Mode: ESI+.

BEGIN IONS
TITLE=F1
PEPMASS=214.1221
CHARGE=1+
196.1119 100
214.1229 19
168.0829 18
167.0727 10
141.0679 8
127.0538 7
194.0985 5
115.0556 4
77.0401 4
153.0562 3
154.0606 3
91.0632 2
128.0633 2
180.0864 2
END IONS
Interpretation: Likely formula C14H15NO ([M+H]+, ion C14H16NO+). Class: Pyridines and derivatives. It comes off at 1019 s.
Annotated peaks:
  m/z 127.0538 C10H7+ (C4H9NO lost)
  m/z 196.1119 C14H14N+ (H2O lost)
  m/z 214.1229 C14H16NO+ (precursor)

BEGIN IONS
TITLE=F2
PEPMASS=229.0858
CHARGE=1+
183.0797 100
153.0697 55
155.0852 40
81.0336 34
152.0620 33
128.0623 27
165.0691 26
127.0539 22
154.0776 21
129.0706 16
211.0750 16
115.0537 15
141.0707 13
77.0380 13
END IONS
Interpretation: Likely formula C14H12O3 ([M+H]+, ion C14H13O3+). It comes off at 1029 s.
Annotated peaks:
  m/z 77.0380 C6H5+ (C8H8O3 lost)
  m/z 81.0336 C5H5O+ (C9H8O2 lost)
  m/z 115.0537 C9H7+ (C5H6O3 lost)
  m/z 127.0539 C10H7+ (C4H6O3 lost)
  m/z 128.0623 C10H8+•
  m/z 129.0706 C10H9+ (C4H4O3 lost)
  m/z 141.0707 C11H9+ (C3H4O3 lost)
  m/z 152.0620 C12H8+•
  m/z 153.0697 C12H9+ (C2H4O3 lost)
  m/z 154.0776 C12H10+•
  m/z 155.0852 C12H11+ (C2H2O3 lost)
  m/z 183.0797 C13H11O+ (CH2O2 lost)
  m/z 211.0750 C14H11O2+ (H2O lost)

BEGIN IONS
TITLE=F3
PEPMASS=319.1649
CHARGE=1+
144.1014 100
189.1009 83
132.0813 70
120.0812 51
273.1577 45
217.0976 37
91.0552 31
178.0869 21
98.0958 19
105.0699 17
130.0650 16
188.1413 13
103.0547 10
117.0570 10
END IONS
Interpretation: Likely formula C17H22N2O4 ([M+H]+, ion C17H23N2O4+). Class: Carboxylic acids and derivatives. It comes off at 1040 s.
Annotated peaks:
  m/z 91.0552 C7H7+
  m/z 98.0958 C6H12N+
  m/z 103.0547 C8H7+
  m/z 105.0699 C8H9+
  m/z 120.0812 C8H10N+ (C9H13NO4 lost)
  m/z 130.0650 C9H8N+ (C8H15NO4 lost)
  m/z 132.0813 C9H10N+ (C8H13NO4 lost)
  m/z 144.1014 C7H14NO2+ (C10H9NO2 lost)
  m/z 178.0869 C10H12NO2+ (C7H11NO2 lost)
  m/z 217.0976 C12H13N2O2+ (C5H10O2 lost)

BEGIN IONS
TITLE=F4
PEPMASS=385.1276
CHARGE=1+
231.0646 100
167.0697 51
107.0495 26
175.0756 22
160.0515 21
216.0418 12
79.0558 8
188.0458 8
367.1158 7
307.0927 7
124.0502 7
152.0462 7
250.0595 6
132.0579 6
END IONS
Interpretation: The ion is C21H21O7+. It comes off at 1040 s.
Annotated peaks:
  m/z 107.0495 C7H7O+
  m/z 160.0515 C10H8O2+•
  m/z 167.0697 C9H11O3+
  m/z 175.0756 C11H11O2+
  m/z 216.0418 C12H8O4+•
  m/z 231.0646 C13H11O4+ (C8H10O3 lost)
  m/z 367.1158 C21H19O6+ (H2O lost)

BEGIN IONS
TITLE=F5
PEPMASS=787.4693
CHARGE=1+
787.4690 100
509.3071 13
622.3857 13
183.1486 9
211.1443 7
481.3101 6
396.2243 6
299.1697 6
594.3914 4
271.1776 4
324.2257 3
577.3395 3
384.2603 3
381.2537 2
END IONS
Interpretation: Likely formula C39H62N8O9 ([M+H]+, ion C39H63N8O9+). It comes off at 1043 s.
Annotated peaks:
  m/z 211.1443 C11H19N2O2+
  m/z 271.1776 C12H23N4O3+
  m/z 324.2257 C12H30N5O5+
  m/z 787.4690 C39H63N8O9+ (precursor)

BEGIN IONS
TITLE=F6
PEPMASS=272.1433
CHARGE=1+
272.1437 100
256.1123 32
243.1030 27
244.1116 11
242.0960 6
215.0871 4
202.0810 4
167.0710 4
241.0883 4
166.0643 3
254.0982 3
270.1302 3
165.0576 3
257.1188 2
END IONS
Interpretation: Likely formula C20H17N ([M+H]+, ion C20H18N+). Class: Indoles and derivatives. It comes off at 1049 s.
Annotated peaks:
  m/z 166.0643 C12H8N+ (C8H10 lost)
  m/z 215.0871 C17H11+ (C3H7N lost)
  m/z 242.0960 C18H12N+ (C2H6 lost)
  m/z 244.1116 C18H14N+ (C2H4 lost)
  m/z 256.1123 C19H14N+ (CH4 lost)
  m/z 272.1437 C20H18N+ (precursor)

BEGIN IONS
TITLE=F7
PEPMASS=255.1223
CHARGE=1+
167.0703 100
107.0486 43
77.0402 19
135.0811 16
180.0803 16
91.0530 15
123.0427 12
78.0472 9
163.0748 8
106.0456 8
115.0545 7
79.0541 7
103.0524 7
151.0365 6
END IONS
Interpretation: Likely formula C13H18O5 ([M+H]+, ion C13H19O5+). It comes off at 1050 s.
Ranked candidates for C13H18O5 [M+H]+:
  COc1cc(CCCOC(C)=O)cc(OC)c1O (in silico) (19%)
  other (81%)
Annotated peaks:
  m/z 79.0541 C6H7+ (C7H12O5 lost)
  m/z 107.0486 C7H7O+ (C6H12O4 lost)
  m/z 115.0545 C9H7+ (C4H12O5 lost)
  m/z 135.0811 C9H11O+ (C4H8O4 lost)
  m/z 163.0748 C10H11O2+ (C3H8O3 lost)
  m/z 167.0703 C9H11O3+ (C4H8O2 lost)

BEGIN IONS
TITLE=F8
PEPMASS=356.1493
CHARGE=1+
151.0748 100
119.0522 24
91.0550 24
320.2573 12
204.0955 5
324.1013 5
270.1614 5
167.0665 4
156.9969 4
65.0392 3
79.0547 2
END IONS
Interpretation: The ion is C20H22NO5+. It comes off at 1050 s.
Annotated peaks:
  m/z 91.0550 C7H7+
  m/z 151.0748 C9H11O2+

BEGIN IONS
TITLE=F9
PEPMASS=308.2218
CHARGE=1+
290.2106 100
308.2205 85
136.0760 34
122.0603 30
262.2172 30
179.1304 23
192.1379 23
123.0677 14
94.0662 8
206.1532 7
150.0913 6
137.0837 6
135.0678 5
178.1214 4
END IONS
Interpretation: Likely formula C18H29NO3 ([M+H]+, ion C18H30NO3+). Class: Pyridines and derivatives. It comes off at 1051 s.
Annotated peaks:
  m/z 94.0662 C6H8N+
  m/z 122.0603 C7H8NO+ (C11H22O2 lost)
  m/z 123.0677 C7H9NO+•
  m/z 136.0760 C8H10NO+ (C10H20O2 lost)
  m/z 150.0913 C9H12NO+ (C9H18O2 lost)
  m/z 179.1304 C11H17NO+•
  m/z 192.1379 C12H18NO+ (C6H12O2 lost)
  m/z 206.1532 C13H20NO+ (C5H10O2 lost)
  m/z 262.2172 C17H28NO+ (CH2O2 lost)
  m/z 290.2106 C18H28NO2+ (H2O lost)
  m/z 308.2205 C18H30NO3+ (precursor)

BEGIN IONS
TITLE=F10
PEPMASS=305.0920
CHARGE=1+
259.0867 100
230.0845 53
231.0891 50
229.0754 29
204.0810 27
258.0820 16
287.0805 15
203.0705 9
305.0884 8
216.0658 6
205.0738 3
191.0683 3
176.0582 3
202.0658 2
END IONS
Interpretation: Likely formula C18H12N2O3 ([M+H]+, ion C18H13N2O3+). It comes off at 1053 s.
Annotated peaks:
  m/z 204.0810 C15H10N+ (C3H3NO3 lost)
  m/z 216.0658 C12H10NO3+ (C6H3N lost)
  m/z 229.0754 C16H9N2+ (C2H4O3 lost)
  m/z 230.0845 C16H10N2+•
  m/z 259.0867 C17H11N2O+ (CH2O2 lost)
  m/z 287.0805 C18H11N2O2+ (H2O lost)

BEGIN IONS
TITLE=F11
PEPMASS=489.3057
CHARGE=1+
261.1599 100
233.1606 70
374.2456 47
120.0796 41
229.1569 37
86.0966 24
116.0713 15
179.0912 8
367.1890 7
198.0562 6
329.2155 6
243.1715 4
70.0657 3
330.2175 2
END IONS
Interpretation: Likely formula C26H40N4O5 ([M+H]+, ion C26H41N4O5+). Class: Polypeptides. It comes off at 1055 s.
Annotated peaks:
  m/z 86.0966 C5H12N+
  m/z 116.0713 C5H10NO2+
  m/z 179.0912 C7H15O5+
  m/z 198.0562 C12H8NO2+
  m/z 229.1569 C11H21N2O3+
  m/z 233.1606 C9H21N4O3+
  m/z 261.1599 C15H21N2O2+
  m/z 367.1890 C23H27O4+ (C3H14N4O lost)
  m/z 374.2456 C21H32N3O3+ (C5H9NO2 lost)

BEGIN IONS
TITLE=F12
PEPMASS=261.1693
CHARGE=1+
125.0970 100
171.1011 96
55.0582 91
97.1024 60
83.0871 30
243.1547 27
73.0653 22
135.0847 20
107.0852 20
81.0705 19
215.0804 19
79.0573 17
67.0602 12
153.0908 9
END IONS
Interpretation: Likely formula C13H24O5 ([M+H]+, ion C13H25O5+). Class: Hydroxy acids and derivatives. It comes off at 1059 s.
Ranked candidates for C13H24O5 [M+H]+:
  9-(4-hydroxybutoxy)-9-oxononanoic acid, O=C(O)CCCCCCCC(=O)OCCCCO (34%)
  9-(3-hydroxybutoxy)-9-oxononanoic acid, CC(O)CCOC(=O)CCCCCCCC(=O)O (8%)
  other (58%)
Annotated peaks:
  m/z 73.0653 C4H9O+ (C9H16O4 lost)
  m/z 81.0705 C6H9+ (C7H16O5 lost)
  m/z 97.1024 C7H13+ (C6H12O5 lost)
  m/z 107.0852 C8H11+ (C5H14O5 lost)
  m/z 125.0970 C8H13O+ (C5H12O4 lost)
  m/z 171.1011 C9H15O3+ (C4H10O2 lost)

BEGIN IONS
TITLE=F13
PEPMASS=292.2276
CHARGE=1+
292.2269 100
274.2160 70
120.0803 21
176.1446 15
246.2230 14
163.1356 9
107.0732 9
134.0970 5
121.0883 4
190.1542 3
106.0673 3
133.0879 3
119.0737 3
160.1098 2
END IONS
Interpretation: Likely formula C18H29NO2 ([M+H]+, ion C18H30NO2+). It comes off at 1063 s.
Annotated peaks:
  m/z 107.0732 C7H9N+•
  m/z 120.0803 C8H10N+ (C10H20O2 lost)
  m/z 134.0970 C9H12N+ (C9H18O2 lost)
  m/z 163.1356 C11H17N+•
  m/z 176.1446 C12H18N+ (C6H12O2 lost)
  m/z 246.2230 C17H28N+ (CH2O2 lost)
  m/z 274.2160 C18H28NO+ (H2O lost)
  m/z 292.2269 C18H30NO2+ (precursor)

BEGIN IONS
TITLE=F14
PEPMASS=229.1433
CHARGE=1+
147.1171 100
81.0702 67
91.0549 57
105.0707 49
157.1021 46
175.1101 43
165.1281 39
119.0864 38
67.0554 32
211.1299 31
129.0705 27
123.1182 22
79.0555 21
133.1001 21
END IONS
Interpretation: Likely formula C12H20O4 ([M+H]+, ion C12H21O4+). It comes off at 1064 s.
Annotated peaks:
  m/z 67.0554 C5H7+ (C7H14O4 lost)
  m/z 79.0555 C6H7+ (C6H14O4 lost)
  m/z 81.0702 C6H9+ (C6H12O4 lost)
  m/z 91.0549 C7H7+ (C5H14O4 lost)
  m/z 105.0707 C8H9+ (C4H12O4 lost)
  m/z 119.0864 C9H11+ (C3H10O4 lost)
  m/z 123.1182 C9H15+ (C3H6O4 lost)
  m/z 129.0705 C10H9+ (C2H12O4 lost)
  m/z 147.1171 C11H15+ (CH6O4 lost)
  m/z 157.1021 C12H13+ (H8O4 lost)
  m/z 165.1281 C11H17O+ (CH2O2 + H2O lost)

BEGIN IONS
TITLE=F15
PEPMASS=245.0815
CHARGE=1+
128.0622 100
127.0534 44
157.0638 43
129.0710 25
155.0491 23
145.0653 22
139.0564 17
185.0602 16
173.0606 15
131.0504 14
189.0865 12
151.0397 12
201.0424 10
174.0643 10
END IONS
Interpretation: Likely formula C14H12O4 ([M+H]+, ion C14H13O4+). It comes off at 1074 s.
Annotated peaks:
  m/z 127.0534 C10H7+ (C4H6O4 lost)
  m/z 128.0622 C10H8+•
  m/z 129.0710 C10H9+ (C4H4O4 lost)
  m/z 131.0504 C9H7O+ (C5H6O3 lost)
  m/z 145.0653 C10H9O+ (C4H4O3 lost)
  m/z 151.0397 C8H7O3+ (C6H6O lost)
  m/z 155.0491 C11H7O+ (C3H6O3 lost)
  m/z 173.0606 C11H9O2+ (C3H4O2 lost)
  m/z 185.0602 C12H9O2+ (C2H4O2 lost)

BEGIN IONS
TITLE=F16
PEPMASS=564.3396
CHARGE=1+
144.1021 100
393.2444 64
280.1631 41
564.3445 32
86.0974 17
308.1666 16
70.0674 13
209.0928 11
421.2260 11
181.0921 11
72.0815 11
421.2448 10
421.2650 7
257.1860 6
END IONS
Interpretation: Likely formula C28H45N5O7 ([M+H]+, ion C28H46N5O7+). Class: Polypeptides. It comes off at 1077 s.
Annotated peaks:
  m/z 72.0815 C4H10N+
  m/z 86.0974 C5H12N+
  m/z 144.1021 C7H14NO2+
  m/z 209.0928 C10H13N2O3+
  m/z 257.1860 C13H25N2O3+
  m/z 280.1631 C9H22N5O5+
  m/z 308.1666 C20H22NO2+
  m/z 421.2448 C21H33N4O5+ (C7H13NO2 lost)
  m/z 421.2650 C18H37N4O7+ (C10H9N lost)
  m/z 564.3445 C28H46N5O7+ (precursor)

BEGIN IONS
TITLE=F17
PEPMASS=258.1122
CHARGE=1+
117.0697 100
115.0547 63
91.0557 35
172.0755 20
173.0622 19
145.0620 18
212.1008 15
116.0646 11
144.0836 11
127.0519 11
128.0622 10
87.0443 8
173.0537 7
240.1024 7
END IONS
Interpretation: The ion is C15H16NO3+. It comes off at 1081 s.
Annotated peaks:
  m/z 87.0443 C4H7O2+ (C11H9NO lost)
  m/z 115.0547 C9H7+ (C6H9NO3 lost)
  m/z 117.0697 C9H9+ (C6H7NO3 lost)
  m/z 128.0622 C10H8+•
  m/z 172.0755 C11H10NO+ (C4H6O2 lost)
  m/z 240.1024 C15H14NO2+ (H2O lost)

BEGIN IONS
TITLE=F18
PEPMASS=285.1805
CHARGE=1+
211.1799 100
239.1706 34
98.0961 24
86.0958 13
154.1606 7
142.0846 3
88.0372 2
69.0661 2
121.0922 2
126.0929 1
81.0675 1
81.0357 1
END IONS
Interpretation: Likely formula C14H24N2O4 ([M+H]+, ion C14H25N2O4+). Class: Carboxylic acids and derivatives. It comes off at 1082 s.
Annotated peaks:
  m/z 86.0958 C5H12N+ (C9H13NO4 lost)
  m/z 98.0961 C6H12N+ (C8H13NO4 lost)
  m/z 211.1799 C12H23N2O+ (C2H2O3 lost)

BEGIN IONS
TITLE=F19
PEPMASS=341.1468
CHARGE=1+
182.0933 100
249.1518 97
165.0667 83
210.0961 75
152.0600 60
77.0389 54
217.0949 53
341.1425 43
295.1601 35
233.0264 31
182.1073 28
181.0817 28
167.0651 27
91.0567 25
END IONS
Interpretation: Likely formula C17H22N2O4 ([M+Na]+, ion C17H22N2NaO4+). Class: Carboxylic acids and derivatives. This ion alone may not settle the call. It comes off at 1086 s.
Annotated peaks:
  m/z 77.0389 C6H5+
  m/z 182.0933 C11H13NNa+ (C6H9NO4 lost)
  m/z 217.0949 C10H14N2NaO2+ (C7H8O2 lost)

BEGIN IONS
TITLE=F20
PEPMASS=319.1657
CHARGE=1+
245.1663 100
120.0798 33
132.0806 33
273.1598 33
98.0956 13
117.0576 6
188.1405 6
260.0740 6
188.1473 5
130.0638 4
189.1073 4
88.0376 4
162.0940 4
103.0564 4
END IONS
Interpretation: Likely formula C17H22N2O4 ([M+H]+, ion C17H23N2O4+). Class: Carboxylic acids and derivatives. It comes off at 1088 s.
Annotated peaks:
  m/z 98.0956 C6H12N+
  m/z 132.0806 C9H10N+ (C8H13NO4 lost)
  m/z 245.1663 C15H21N2O+ (C2H2O3 lost)
  m/z 273.1598 C16H21N2O2+ (CH2O2 lost)

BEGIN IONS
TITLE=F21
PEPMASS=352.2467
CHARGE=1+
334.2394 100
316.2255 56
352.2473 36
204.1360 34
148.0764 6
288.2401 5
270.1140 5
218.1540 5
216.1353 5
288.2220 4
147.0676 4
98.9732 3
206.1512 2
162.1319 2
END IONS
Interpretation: Likely formula C20H33NO4 ([M+H]+, ion C20H34NO4+). It comes off at 1091 s.
Ranked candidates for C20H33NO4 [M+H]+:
  7-[2-oxo-6-(3-oxooctylidene)piperidin-1-yl]heptanoic acid, CCCCCC(=O)CC=C1CCCC(=O)N1CCCCCCC(=O)O (10%)
  CCCCCC(O)C=CC1C=CC(=NO)C1CCCCCCC(=O)O (in silico) (8%)
  other (82%)
Annotated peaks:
  m/z 148.0764 C9H10NO+
  m/z 218.1540 C14H20NO+ (C6H14O3 lost)
  m/z 334.2394 C20H32NO3+ (H2O lost)
  m/z 352.2473 C20H34NO4+ (precursor)

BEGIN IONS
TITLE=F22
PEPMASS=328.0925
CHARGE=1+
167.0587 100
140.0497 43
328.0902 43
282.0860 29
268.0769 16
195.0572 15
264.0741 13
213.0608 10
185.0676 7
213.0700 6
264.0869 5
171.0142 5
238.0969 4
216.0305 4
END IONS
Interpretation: Likely formula C16H13N3O5 ([M+H]+, ion C16H14N3O5+). It comes off at 1100 s.
Ranked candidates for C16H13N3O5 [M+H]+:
  O=C(O)CC(NC(=O)c1nccc2c1[nH]c1ccccc12)C(=O)O (in silico) (11%)
  O=C(O)CC(NC(=O)c1cc2c(cn1)[nH]c1ccccc12)C(=O)O (in silico) (4%)
  other (85%)
Annotated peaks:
  m/z 140.0497 C10H6N+ (C6H8N2O5 lost)
  m/z 167.0587 C8H9NO3+•
  m/z 238.0969 C14H12N3O+ (C2H2O4 lost)
  m/z 264.0741 C12H12N2O5+•
  m/z 282.0860 C15H12N3O3+ (CH2O2 lost)
  m/z 328.0902 C16H14N3O5+ (precursor)

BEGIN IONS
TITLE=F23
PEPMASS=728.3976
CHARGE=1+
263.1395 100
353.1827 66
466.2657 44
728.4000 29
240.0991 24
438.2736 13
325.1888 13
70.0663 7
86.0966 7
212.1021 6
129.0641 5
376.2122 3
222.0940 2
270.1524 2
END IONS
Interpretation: Likely formula C36H53N7O9 ([M+H]+, ion C36H54N7O9+). Class: Polypeptides. It comes off at 1102 s.
Ranked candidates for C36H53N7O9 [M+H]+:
  CCC(C)C(NC(=O)C(CCC(N)=O)NC(=O)C1CCC(=O)N1)C(=O)NC(C(=O)N1CCCC1C(=O)NC(Cc1ccccc1)C(=O)O)C(C)CC (in silico) (10%)
  other (90%)
Annotated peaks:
  m/z 70.0663 C4H8N+
  m/z 86.0966 C5H12N+
  m/z 263.1395 C14H19N2O3+
  m/z 728.4000 C36H54N7O9+ (precursor)

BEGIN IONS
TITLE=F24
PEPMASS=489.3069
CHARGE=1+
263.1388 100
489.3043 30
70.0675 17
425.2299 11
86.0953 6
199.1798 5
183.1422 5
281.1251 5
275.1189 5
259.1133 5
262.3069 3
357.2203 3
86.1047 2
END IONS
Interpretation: Likely formula C26H40N4O5 ([M+H]+, ion C26H41N4O5+). Class: Polypeptides. It comes off at 1103 s.
Ranked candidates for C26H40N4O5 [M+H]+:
  CCC(C)C(NC(=O)C(N)CC(C)C)C(=O)N1CCCC1C(=O)NC(Cc1ccccc1)C(=O)O (in silico) (7%)
  CC(C)CC(N)C(=O)NC(CC(C)C)C(=O)N1CCCC1C(=O)NC(Cc1ccccc1)C(=O)O (in silico) (5%)
  CCC(C)C(N)C(=O)NC(C(=O)N1CCCC1C(=O)NC(Cc1ccccc1)C(=O)O)C(C)CC (in silico) (4%)
  CCC(C)C(N)C(=O)NC(CC(C)C)C(=O)N1CCCC1C(=O)NC(Cc1ccccc1)C(=O)O (in silico) (3%)
  other (81%)
Annotated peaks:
  m/z 199.1798 C11H23N2O+
  m/z 259.1133 C19H15O+
  m/z 263.1388 C14H19N2O3+
  m/z 281.1251 C12H17N4O4+
  m/z 425.2299 C24H31N3O4+•
  m/z 489.3043 C26H41N4O5+ (precursor)

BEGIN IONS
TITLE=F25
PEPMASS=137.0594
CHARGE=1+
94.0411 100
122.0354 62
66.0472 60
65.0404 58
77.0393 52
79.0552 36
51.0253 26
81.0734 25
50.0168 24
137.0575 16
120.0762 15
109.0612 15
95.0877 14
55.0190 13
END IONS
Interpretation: The ion is C8H9O2+. Possibly formed in the source. It comes off at 1113 s.
Annotated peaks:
  m/z 55.0190 C3H3O+ (C5H6O lost)
  m/z 77.0393 C6H5+ (C2H4O2 lost)
  m/z 79.0552 C6H7+ (C2H2O2 lost)
  m/z 94.0411 C6H6O+•
  m/z 122.0354 C7H6O2+•

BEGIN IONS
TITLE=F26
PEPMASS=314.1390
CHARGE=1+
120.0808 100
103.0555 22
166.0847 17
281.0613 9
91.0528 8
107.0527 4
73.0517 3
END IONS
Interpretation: Likely formula C18H19NO4 ([M+H]+, ion C18H20NO4+). Class: Carboxylic acids and derivatives. It comes off at 1117 s.
Ranked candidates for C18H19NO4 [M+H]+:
  O=C(NC(Cc1ccccc1)C(=O)O)C(O)Cc1ccccc1 (in silico) (14%)
  O=C(O)C(Cc1ccccc1)NC1OC(=O)C2C3C=CC(C3)C12 (5%)
  other (81%)
Annotated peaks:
  m/z 103.0555 C8H7+
  m/z 120.0808 C8H10N+ (C10H10O4 lost)

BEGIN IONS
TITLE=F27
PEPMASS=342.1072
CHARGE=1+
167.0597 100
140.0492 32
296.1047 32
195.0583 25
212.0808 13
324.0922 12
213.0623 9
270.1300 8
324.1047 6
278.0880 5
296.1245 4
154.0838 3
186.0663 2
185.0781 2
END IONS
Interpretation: Likely formula C17H15N3O5 ([M+H]+, ion C17H16N3O5+). Class: Carboxylic acids and derivatives. It comes off at 1119 s.
Ranked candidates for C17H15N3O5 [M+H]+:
  O=C(O)CCC(NC(=O)c1nccc2c1[nH]c1ccccc12)C(=O)O (in silico) (10%)
  O=C(O)CCC(NC(=O)c1cc2c(cn1)[nH]c1ccccc12)C(=O)O (in silico) (9%)
  other (81%)
Annotated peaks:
  m/z 140.0492 C10H6N+
  m/z 167.0597 C11H7N2+ (C6H9NO5 lost)
  m/z 212.0808 C12H10N3O+ (C5H6O4 lost)
  m/z 296.1047 C16H14N3O3+ (CH2O2 lost)

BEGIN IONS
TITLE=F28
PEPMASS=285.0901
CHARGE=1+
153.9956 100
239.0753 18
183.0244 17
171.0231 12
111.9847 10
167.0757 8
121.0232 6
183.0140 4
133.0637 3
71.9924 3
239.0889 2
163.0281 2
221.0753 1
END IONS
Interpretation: Likely formula C12H16N2O4S ([M+H]+, ion C12H17N2O4S+). Class: Carboxylic acids and derivatives. It comes off at 1123 s.
Ranked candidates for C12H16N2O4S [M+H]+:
  CC(=O)c1nc(C(=O)NC(CC(C)C)C(=O)O)cs1 (in silico) (18%)
  other (82%)
Annotated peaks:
  m/z 111.9847 C4H2NOS+ (C8H15NO3 lost)
  m/z 153.9956 C6H4NO2S+ (C6H13NO2 lost)
  m/z 171.0231 C6H7N2O2S+ (C6H10O2 lost)

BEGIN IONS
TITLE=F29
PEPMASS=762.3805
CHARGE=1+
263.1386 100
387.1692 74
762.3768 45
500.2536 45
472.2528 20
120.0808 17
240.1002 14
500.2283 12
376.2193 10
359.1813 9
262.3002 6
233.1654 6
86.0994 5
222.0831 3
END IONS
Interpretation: Likely formula C39H51N7O9 ([M+H]+, ion C39H52N7O9+). Class: Polypeptides. It comes off at 1123 s.
Annotated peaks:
  m/z 120.0808 C8H10N+
  m/z 233.1654 C14H21N2O+
  m/z 263.1386 C14H19N2O3+
  m/z 376.2193 C15H30N5O6+
  m/z 762.3768 C39H52N7O9+ (precursor)

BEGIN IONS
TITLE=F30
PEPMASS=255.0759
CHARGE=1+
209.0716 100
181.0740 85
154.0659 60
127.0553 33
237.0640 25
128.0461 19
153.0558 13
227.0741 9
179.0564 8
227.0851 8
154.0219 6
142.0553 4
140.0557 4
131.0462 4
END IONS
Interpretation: Likely formula C14H10N2O3 ([M+H]+, ion C14H11N2O3+). It comes off at 1131 s.
Ranked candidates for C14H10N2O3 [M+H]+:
  4-oxo-7-pyrrol-1-yl-1H-quinoline-3-carboxylic acid, O=C(O)c1c[nH]c2cc(-n3cccc3)ccc2c1=O (16%)
  4-oxo-2-(1H-pyrrol-2-yl)-3H-quinoline-3-carboxylic acid, O=C(O)C1C(=O)c2ccccc2N=C1c1ccc[nH]1 (13%)
  1-oxo-4-(1H-pyrrol-2-yl)-2H-isoquinoline-3-carboxylic acid, O=C(O)c1[nH]c(=O)c2ccccc2c1-c1ccc[nH]1 (5%)
  2-oxo-7-pyrrol-1-yl-1H-quinoline-3-carboxylic acid, O=C(O)c1cc2ccc(-n3cccc3)cc2[nH]c1=O (4%)
  O=C1Nc2ccccc2C1=Cc1cc(C(=O)O)c[nH]1 (3%)
  other (59%)
Annotated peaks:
  m/z 127.0553 C10H7+ (C4H4N2O3 lost)
  m/z 154.0659 C11H8N+ (C3H3NO3 lost)
  m/z 209.0716 C13H9N2O+ (CH2O2 lost)

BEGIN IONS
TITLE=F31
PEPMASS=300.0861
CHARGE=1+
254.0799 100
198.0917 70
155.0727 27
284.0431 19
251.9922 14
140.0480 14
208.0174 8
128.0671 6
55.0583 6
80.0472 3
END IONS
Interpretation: Ion formula probably C16H14NO5+. It comes off at 1148 s.
Annotated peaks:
  m/z 140.0480 C7H8O3+•
  m/z 155.0727 C11H9N+•
  m/z 198.0917 C13H12NO+ (C3H2O4 lost)
  m/z 254.0799 C15H12NO3+ (CH2O2 lost)

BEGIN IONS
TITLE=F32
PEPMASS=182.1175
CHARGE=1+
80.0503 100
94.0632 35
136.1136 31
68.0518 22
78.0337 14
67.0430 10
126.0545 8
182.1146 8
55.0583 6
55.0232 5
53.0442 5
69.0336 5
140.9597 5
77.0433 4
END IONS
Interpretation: The ion is C10H16NO2+. Possibly formed in the source. It comes off at 1166 s.
Annotated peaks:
  m/z 69.0336 C4H5O+ (C6H11NO lost)
  m/z 78.0337 C5H4N+ (C5H12O2 lost)
  m/z 80.0503 C5H6N+ (C5H10O2 lost)
  m/z 126.0545 C6H8NO2+ (C4H8 lost)

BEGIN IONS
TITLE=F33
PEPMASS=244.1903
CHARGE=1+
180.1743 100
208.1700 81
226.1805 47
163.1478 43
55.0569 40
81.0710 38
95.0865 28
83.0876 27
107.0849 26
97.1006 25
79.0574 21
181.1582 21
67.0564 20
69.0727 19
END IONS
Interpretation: Level 3: related to the [M+H]+ ion of Brassylic acid, O=C(O)CCCCCCCCCCCC(=O)O, with +HN -O (-0.9840 Da). So [M+H]+ of C13H25NO3. Reads as O replaced by NH (such as acid to amide). The scaffold is a hypothesis. It comes off at 1172 s.
Annotated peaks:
  m/z 81.0710 C6H9+ (C7H17NO3 lost)
  m/z 95.0865 C7H11+ (C6H15NO3 lost)
  m/z 97.1006 C7H13+ (C6H13NO3 lost)
  m/z 107.0849 C8H11+ (C5H15NO3 lost)
  m/z 163.1478 C12H19+ (CH7NO3 lost)
  m/z 180.1743 C12H22N+ (CH2O2 + H2O lost)
  m/z 181.1582 C12H21O+ (CH5NO2 lost)
  m/z 208.1700 C13H22NO+ (2 H2O lost)
  m/z 226.1805 C13H24NO2+ (H2O lost)

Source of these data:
Source given for the study: vinegar
Acquired on: Agilent 5977B,  TripleTOF5600
Material: commercial vinegar
Data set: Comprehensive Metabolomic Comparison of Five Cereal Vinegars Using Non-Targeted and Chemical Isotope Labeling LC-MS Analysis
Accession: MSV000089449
